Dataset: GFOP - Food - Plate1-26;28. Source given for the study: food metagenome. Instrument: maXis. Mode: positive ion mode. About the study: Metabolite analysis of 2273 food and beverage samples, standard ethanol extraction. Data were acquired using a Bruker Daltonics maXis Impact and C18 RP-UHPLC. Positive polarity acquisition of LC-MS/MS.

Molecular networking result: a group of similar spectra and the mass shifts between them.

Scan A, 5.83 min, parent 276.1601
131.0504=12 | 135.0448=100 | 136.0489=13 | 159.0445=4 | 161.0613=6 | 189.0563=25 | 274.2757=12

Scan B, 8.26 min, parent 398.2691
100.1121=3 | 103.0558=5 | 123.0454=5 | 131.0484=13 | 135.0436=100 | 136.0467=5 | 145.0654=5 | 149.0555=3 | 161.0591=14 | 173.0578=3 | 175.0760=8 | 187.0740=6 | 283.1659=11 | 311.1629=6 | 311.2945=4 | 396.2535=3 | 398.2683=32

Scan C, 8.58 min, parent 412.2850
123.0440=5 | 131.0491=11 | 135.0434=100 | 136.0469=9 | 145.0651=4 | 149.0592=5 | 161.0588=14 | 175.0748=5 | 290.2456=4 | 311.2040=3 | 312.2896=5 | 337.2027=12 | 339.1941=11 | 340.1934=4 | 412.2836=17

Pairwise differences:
C = B +CH2 (14.0159)
B = A +C9H14 (122.1090)

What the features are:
C: Neutral formula C26H37NO3 ([M+H]+); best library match Brachystamide b, SMILES C(CCCC=CC=CC(=O)NCC(C)C)CCCCC=Cc1ccc2c(c1)OCO2. Chain isomers are possible.
B: Composition C25H36NO3+; not identified further. Class: Benzodioxoles.
A: Ion formula probably C16H22NO3+.
